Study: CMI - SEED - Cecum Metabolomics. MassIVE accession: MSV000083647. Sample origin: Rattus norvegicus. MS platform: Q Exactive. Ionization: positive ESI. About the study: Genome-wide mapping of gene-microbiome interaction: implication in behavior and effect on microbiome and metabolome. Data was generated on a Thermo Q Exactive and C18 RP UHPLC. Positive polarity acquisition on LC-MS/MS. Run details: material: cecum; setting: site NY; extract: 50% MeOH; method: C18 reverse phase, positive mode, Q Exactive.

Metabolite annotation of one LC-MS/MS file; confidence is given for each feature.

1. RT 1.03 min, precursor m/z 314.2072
strong (>30%): 110.0710 [C5H8N3+] 268.2025 [C14H26N3O2+ (CH2O2 lost)] 314.2072 [C15H28N3O4+ (precursor)]
medium (5-30%): 95.0604 [C5H7N2+] 95.8955 161.1454 218.7612 262.2182
weak (<5%): 71.0496 [C4H7O+]
Ion C15H28N3O4+, likely [M+H]+ of C15H27N3O4; structure open. Class: Azoles.

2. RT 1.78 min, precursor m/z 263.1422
strong (>30%): 56.0500 [C3H6N+] 104.0529 [C4H10NS+]
medium (5-30%): 61.0111 [C2H5S+] 129.0254
Ion C11H23N2O3S+, likely [M+H]+ of C11H22N2O3S; structure open. Class: Carboxylic acids and derivatives.
Structure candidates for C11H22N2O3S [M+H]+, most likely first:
  0.30 methionylisoleucine, CCC(C)C(NC(=O)C(N)CCSC)C(=O)O
  0.17 Met-Leu, CSCCC(N)C(=O)NC(CC(C)C)C(=O)O
  0.53 other

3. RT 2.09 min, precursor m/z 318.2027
strong (>30%): 159.1131 [C7H15N2O2+]
medium (5-30%): 72.0811 [C4H10N+] 84.0810 [C5H10N+] 86.0963 [C5H12N+] 102.0912 [C5H12NO+] 114.0922 [C6H12NO+] 187.1077 [C8H15N2O3+] 231.9476
weak (<5%): 81.0768 101.9946
Ion C14H28N3O5+, likely [M+H]+ of C14H27N3O5; structure open. Class: Carboxylic acids and derivatives.
Structure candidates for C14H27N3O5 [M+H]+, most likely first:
  0.15 Ser-Val-Leu, CC(C)CC(NC(=O)C(NC(=O)C(N)CO)C(C)C)C(=O)O
  0.12 Ser-Val-Ile, CCC(C)C(NC(=O)C(NC(=O)C(N)CO)C(C)C)C(=O)O
  0.73 other

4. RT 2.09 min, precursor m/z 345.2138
strong (>30%): 72.0812 [C4H10N+] 86.0965 [C5H12N+] 186.1239 [C8H16N3O2+]
medium (5-30%): 70.0652 [C4H8N+] 127.0865 [C6H11N2O+] 130.0865 [C6H12NO2+] 141.1021 [C7H13N2O+] 169.0971 [C8H13N2O2+] 200.1385 [C9H18N3O2+] 214.1181 [C9H16N3O3+]
Ion C15H29N4O5+, likely [M+H]+ of C15H28N4O5; structure open.
Structure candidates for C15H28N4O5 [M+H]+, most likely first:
  0.11 Asn-Val-Ile, CCC(C)C(NC(=O)C(NC(=O)C(N)CC(N)=O)C(C)C)C(=O)O
  0.05 Asn-Val-Leu, CC(C)CC(NC(=O)C(NC(=O)C(N)CC(N)=O)C(C)C)C(=O)O
  0.84 other

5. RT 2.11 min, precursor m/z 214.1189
strong (>30%): 72.0810 [C4H10N+] 86.0964 [C5H12N+]
medium (5-30%): 70.0655 [C4H8N+] 87.0553 [C3H7N2O+] 88.0760 [C4H10NO+] 127.0865 [C6H11N2O+ (C3H5NO2 lost)] 141.1021 [C7H13N2O+ (C2H3NO2 lost)] 146.0925 [C5H12N3O2+ (C4H4O lost)] 149.9404 169.0974 [C8H13N2O2+ (CH3NO lost)] 186.1241 [C8H16N3O2+ (CO lost)]
weak (<5%): 69.0699 89.9291 141.0007 176.9374
The ion is C9H16N3O3+. Class: Carboxylic acids and derivatives.
Structure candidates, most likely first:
  0.14 Asn-Val, CC(C)C(NC(=O)C(N)CC(N)=O)C(=O)O as [M+H-H2O]+
  0.07 2-[(2S,5S)-3,6-dioxo-5-propan-2-ylpiperazin-2-yl]acetamide, CC(C)C1NC(=O)C(CC(N)=O)NC1=O as [M+H]+ (in silico)
  0.79 other

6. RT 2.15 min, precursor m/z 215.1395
strong (>30%): 70.0654 [C4H8N+]
medium (5-30%): 72.0811 [C4H10N+] 86.0965 [C5H12N+] 157.0260 187.1435 [C9H19N2O2+ (CO lost)]
weak (<5%): 53.9274 57.9421 74.0970 [C4H12N+] 82.8832 84.9597 204.1897
Ion C10H19N2O3+, likely [M+H]+ of C10H18N2O3; structure open. Class: Carboxylic acids and derivatives.
Structure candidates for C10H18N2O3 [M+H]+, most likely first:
  0.31 H-Pro-Val-OH, CC(C)C(NC(=O)C1CCCN1)C(=O)O
  0.69 other

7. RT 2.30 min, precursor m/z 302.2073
strong (>30%): 72.0810 [C4H10N+] 86.0965 [C5H12N+] 143.1178 [C7H15N2O+] 171.1126 [C8H15N2O2+]
medium (5-30%): 70.0655 [C4H8N+] 84.0809 [C5H10N+] 132.1020 [C6H14NO2+] 203.1391 [C9H19N2O3+ (C5H9NO lost)]
weak (<5%): 56.0207 101.9504
Ion C14H28N3O4+, likely [M+H]+ of C14H27N3O4; structure open.
Structure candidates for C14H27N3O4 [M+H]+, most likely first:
  0.17 Ala-Val-Ile, CCC(C)C(NC(=O)C(NC(=O)C(C)N)C(C)C)C(=O)O
  0.12 Ala-Val-Leu, CC(C)CC(NC(=O)C(NC(=O)C(C)N)C(C)C)C(=O)O
  0.71 other

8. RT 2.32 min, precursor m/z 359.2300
strong (>30%): 72.0810 [C4H10N+] 86.0964 [C5H12N+] 175.1189 [C6H15N4O2+]
medium (5-30%): 70.0655 [C4H8N+] 116.0706 [C5H10NO2+] 117.1021 [C5H13N2O+] 157.1333 [C8H17N2O+] 211.1068 [C10H15N2O3+] 228.1346 [C10H18N3O3+] 242.1492 [C11H20N3O3+] 243.1337 [C11H19N2O4+]
weak (<5%): 84.0808 [C5H10N+] 129.1022 132.1016 [C6H14NO2+] 158.0926 [C6H12N3O2+] 183.1125 189.1237 [C8H17N2O3+] 215.1395 [C10H19N2O3+]
Ion C16H31N4O5+, likely [M+H]+ of C16H30N4O5; structure open.
Structure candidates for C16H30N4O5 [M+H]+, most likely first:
  0.15 Val-Gln-Ile, CCC(C)C(NC(=O)C(CCC(N)=O)NC(=O)C(N)C(C)C)C(=O)O
  0.13 Val-Gln-Leu, CC(C)CC(NC(=O)C(CCC(N)=O)NC(=O)C(N)C(C)C)C(=O)O
  0.72 other

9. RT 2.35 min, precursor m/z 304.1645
strong (>30%): 72.0810 [C4H10N+ valine immonium] 188.0703 [C11H10NO2+ (piece *C(Cc1c[nH]c2ccccc12)C(=O)O)] 205.0971 [C11H13N2O2+ (piece *NC(Cc1c[nH]c2ccccc12)C(=O)O)]
medium (5-30%): 70.0656 [C4H8N+] 86.0963 [C5H12N+] 130.0652 [C9H8N+ indolylmethyl (quinolinium)] 146.0599 [C9H8NO+] 159.0915 [C10H11N2+ tryptophan immonium] 170.9810 304.1626 [C16H22N3O3+ (precursor)]
weak (<5%): 199.0118
Neutral formula C16H21N3O3 ([M+H]+); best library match Val-trp, SMILES c1[nH]c2ccccc2c1CC(NC(=O)C(N)C(C)C)C(=O)O. Class: Carboxylic acids and derivatives.

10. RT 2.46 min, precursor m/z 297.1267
strong (>30%): 56.0500 [C3H6N+] 104.0527 [C4H10NS+]
medium (5-30%): 61.0111 [C2H5S+] 84.9594 86.0963 [C5H12N+] 120.0809 [C8H10N+] 124.9073 166.0859 [C9H12NO2+] 216.0862 232.9281
Tentative: H-Met-Phe-OH (C14H20N2O3S, [M+H]+), CSCCC(N)C(=O)NC(Cc1ccccc1)C(=O)O, or a close isomer. (Carboxylic acids and derivatives)

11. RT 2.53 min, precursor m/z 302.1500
strong (>30%): 159.0916 [C10H11N2+] 170.0599 [C11H8NO+] 285.1216
medium (5-30%): 70.0654 [C4H8N+] 84.0809 [C5H10N+] 86.0962 [C5H12N+] 110.0713 [C5H8N3+] 114.0549 [C5H8NO2+] 116.0708 [C5H10NO2+] 130.0648 [C9H8N+] 132.0808 [C9H10N+] 144.0805 [C10H10N+] 244.1857 286.1288
weak (<5%): 65.0974
trp-pro, NC(Cc1c[nH]c2ccccc12)C(=O)N1CCCC1C(=O)O or a close isomer (C16H19N3O3, [M+H]+). Class: Carboxylic acids and derivatives.
Structure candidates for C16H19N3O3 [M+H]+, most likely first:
  0.92 trp-pro, NC(Cc1c[nH]c2ccccc12)C(=O)N1CCCC1C(=O)O
  0.08 other

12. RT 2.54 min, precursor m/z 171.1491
strong (>30%): 72.0810 [C4H10N+ (C5H9NO lost)] 130.9664 148.9769
medium (5-30%): 55.0546 [C4H7+] 72.0447 [C3H6NO+ (C6H13N lost)] 75.0555 [C2H7N2O+ (C7H12 lost)] 86.0965 [C5H12N+ (C4H7NO lost)] 89.0709 [C3H9N2O+ (C6H10 lost)] 89.9399 107.9503 125.9610 143.1180 [C7H15N2O+ (C2H4 lost)] 171.1491 [C9H19N2O+ (precursor)]
weak (<5%): 83.0856
The ion is C9H19N2O+. May be an in-source fragment.

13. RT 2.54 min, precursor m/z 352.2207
strong (>30%): 86.0966 [C5H12N+] 136.0758 [C8H10NO+] 239.1372 [C10H20N2NaO3+] 352.2208 [C16H31N3NaO4+ (precursor)]
medium (5-30%): 52.0154 [CH3NNa+] 70.0655 [C4H8N+] 72.0812 [C4H10N+] 112.1120 [C7H14N+] 129.1387 [C7H17N2+] 140.0684 [C5H11NNaO2+] 154.0842 [C6H13NNaO2+] 159.1128 [C7H15N2O2+] 257.8435 315.7231
weak (<5%): 56.9620 63.0085 [CH3O3+] 64.9236
Ion C16H31N3NaO4+, likely [M+Na]+ of C16H31N3O4; structure open.

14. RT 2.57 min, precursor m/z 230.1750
strong (>30%): 70.0654 [C4H8N+] 100.0757 [C5H10NO+] 212.1643 [C12H22NO2+ (H2O lost)] 230.1752 [C12H24NO3+ (precursor)]
medium (5-30%): 55.0547 [C4H7+] 71.0686 72.0811 [C4H10N+] 86.0965 [C5H12N+] 101.0597 [C5H9O2+] 130.1226 [C7H16NO+]
weak (<5%): 83.0490 [C5H7O+] 84.0806 95.0854 [C7H11+]
The ion is C12H24NO3+.

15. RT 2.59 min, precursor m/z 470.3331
strong (>30%): 70.0654 [C4H8N+] 86.0964 [C5H12N+] 129.1021 [C6H13N2O+] 244.1656 [C11H22N3O3+]
medium (5-30%): 72.0809 [C4H10N+] 84.0808 [C5H10N+] 101.1071 [C5H13N2+] 130.0862 [C6H12NO2+] 147.1129 [C6H15N2O2+] 187.1444 [C9H19N2O2+] 199.1799 [C11H23N2O+] 226.1552 [C11H20N3O2+] 470.3317 [C23H44N5O5+ (precursor)]
weak (<5%): 59.0856 [C4H11+] 110.0711 [C5H8N3+] 357.7934 381.3246
Ion C23H44N5O5+, likely [M+H]+ of C23H43N5O5; structure open. Class: Polypeptides.

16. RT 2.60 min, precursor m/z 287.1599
strong (>30%): 85.0397 [C3H5N2O+] 287.1592 [C13H23N2O5+ (precursor)]
medium (5-30%): 60.0339 68.9309 70.0655 [C4H8N+] 72.0809 [C4H10N+] 86.0962 [C5H12N+] 99.0552 [C4H7N2O+] 102.0548 [C4H8NO2+] 110.0082 [CH4NO5+] 228.0682 251.1387 [C13H19N2O3+ (2 H2O lost)] 269.1506
Ion formula probably C13H23N2O5+.

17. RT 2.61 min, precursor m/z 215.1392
strong (>30%): 70.0655 [C4H8N+] 74.0603 [C3H8NO+] 86.0965 [C5H12N+] 187.1440 [C9H19N2O2+ (CO lost)]
medium (5-30%): 72.0811 [C4H10N+] 84.0445 [C4H6NO+] 101.0709 [C4H9N2O+] 142.1225 [C8H16NO+ (C2H3NO2 lost)] 143.1180 [C7H15N2O+ (C3H4O2 lost)] 154.1223 [C9H16NO+ (CH3NO2 lost)] 169.1329 [C9H17N2O+ (CH2O2 lost)] 187.1075 [C8H15N2O3+ (C2H4 lost)] 196.1329 215.1400 [C10H19N2O3+ (precursor)]
weak (<5%): 56.0501 [C3H6N+] 142.0869 [C7H12NO2+ (C3H7NO lost)] 169.0995 176.9372
The ion is C10H19N2O3+.

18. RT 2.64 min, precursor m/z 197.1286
strong (>30%): 107.0853 [C8H11+ (C2H6N2O2 lost)] 109.1013 [C8H13+ (C2H4N2O2 lost)] 113.9635 137.0960 [C9H13O+ (CH4N2O lost)]
medium (5-30%): 67.0546 [C5H7+] 72.9372 86.0966 [C5H12N+] 115.9639 131.9743 133.1013 154.1225 [C9H16NO+ (HNCO lost)] 161.0956 179.1068
The ion is C10H17N2O2+.

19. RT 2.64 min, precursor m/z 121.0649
strong (>30%): 67.0546 [C5H7+ (C3H2O lost)] 79.0544 [C6H7+ (C2H2O lost)] 93.0699 [C7H9+ (CO lost)] 121.0647 [C8H9O+ (precursor)]
medium (5-30%): 53.0390 [C4H5+ (C4H4O lost)] 55.0546 [C4H7+ (C4H2O lost)] 74.0602 84.9597 91.0541 [C7H7+ (CH2O lost)] 97.0076 103.0542 [C8H7+ (H2O lost)] 105.0702
weak (<5%): 94.0733
The ion is C8H9O+. Class: Benzene and substituted derivatives.

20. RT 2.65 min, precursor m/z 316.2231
strong (>30%): 86.0965 [C5H12N+] 157.1335 [C8H17N2O+]
medium (5-30%): 70.0657 [C4H8N+] 185.1276 [C9H17N2O2+]
weak (<5%): 84.0810 120.0819 132.1023 233.8018 250.2996 281.8872
Ion C15H30N3O4+, likely [M+H]+ of C15H29N3O4; structure open.
Structure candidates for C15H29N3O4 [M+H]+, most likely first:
  0.08 Ala-Ile-Ile, CCC(C)C(NC(=O)C(NC(=O)C(C)N)C(C)CC)C(=O)O
  0.06 Ala-Ile-Leu, CCC(C)C(NC(=O)C(C)N)C(=O)NC(CC(C)C)C(=O)O
  0.05 Ala-Leu-Ile, CCC(C)C(NC(=O)C(CC(C)C)NC(=O)C(C)N)C(=O)O
  0.03 Ala-Leu-Leu, CC(C)CC(NC(=O)C(CC(C)C)NC(=O)C(C)N)C(=O)O
  0.78 other
